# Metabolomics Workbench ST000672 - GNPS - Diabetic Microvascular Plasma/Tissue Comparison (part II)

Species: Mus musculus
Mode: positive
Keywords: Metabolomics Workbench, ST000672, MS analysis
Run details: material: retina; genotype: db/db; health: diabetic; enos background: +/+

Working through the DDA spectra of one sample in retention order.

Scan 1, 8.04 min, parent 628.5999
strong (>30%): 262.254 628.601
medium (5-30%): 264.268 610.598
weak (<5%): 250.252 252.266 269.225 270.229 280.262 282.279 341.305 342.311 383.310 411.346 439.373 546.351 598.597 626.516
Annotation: Likely formula C42H79NO3 ([M+H-H2O]+, ion C42H78NO2+). Confidence 0.96.

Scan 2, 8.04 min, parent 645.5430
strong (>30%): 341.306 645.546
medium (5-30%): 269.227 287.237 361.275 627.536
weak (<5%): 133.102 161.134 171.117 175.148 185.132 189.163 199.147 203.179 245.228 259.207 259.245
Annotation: Composition C41H73O5+; not identified further. Likely class: Glycerolipids. Confidence 0.99.

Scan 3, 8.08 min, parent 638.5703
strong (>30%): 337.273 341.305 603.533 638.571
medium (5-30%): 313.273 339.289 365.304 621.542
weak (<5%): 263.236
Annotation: Lipid: DG 18:0_18:2 (C39H72O5, [M+NH4]+).

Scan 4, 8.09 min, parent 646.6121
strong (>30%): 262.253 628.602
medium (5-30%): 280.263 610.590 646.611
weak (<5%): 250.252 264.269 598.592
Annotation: Composition C42H80NO3+; not identified further. Likely class: Sphingolipids. Confidence 0.99.

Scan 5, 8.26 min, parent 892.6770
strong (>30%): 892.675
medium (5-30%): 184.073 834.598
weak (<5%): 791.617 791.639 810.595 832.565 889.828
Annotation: [M+H]+ of PC 44:5, C52H94NO8P (rule-based lipid annotation).

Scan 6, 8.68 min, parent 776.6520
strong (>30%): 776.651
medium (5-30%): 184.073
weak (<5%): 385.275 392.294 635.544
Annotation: Likely formula C44H90NO7P ([M+H]+, ion C44H91NO7P+). Likely class: Glycerophospholipids. Confidence 0.92.

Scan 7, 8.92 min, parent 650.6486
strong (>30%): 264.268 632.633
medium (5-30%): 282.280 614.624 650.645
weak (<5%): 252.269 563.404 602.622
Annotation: Likely formula C42H83NO3 ([M+H]+, ion C42H84NO3+). Likely class: Sphingolipids. Confidence 0.99.

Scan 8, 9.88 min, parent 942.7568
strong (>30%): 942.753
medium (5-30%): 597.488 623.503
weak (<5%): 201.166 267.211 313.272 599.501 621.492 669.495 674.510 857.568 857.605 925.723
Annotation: Composition C61H100NO6+; not identified further. Likely class: Glycerolipids. Confidence 0.99.

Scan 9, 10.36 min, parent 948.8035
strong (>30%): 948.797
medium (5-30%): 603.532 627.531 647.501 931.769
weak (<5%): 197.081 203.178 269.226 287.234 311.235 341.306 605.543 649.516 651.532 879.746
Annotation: Composition C61H106NO6+; not identified further. Likely class: Glycerolipids. Confidence 1.00.

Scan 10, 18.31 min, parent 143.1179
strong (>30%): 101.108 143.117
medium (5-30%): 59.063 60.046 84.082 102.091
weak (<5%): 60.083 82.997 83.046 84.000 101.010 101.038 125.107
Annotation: Composition C7H15N2O+; not identified further. Confidence 0.97.
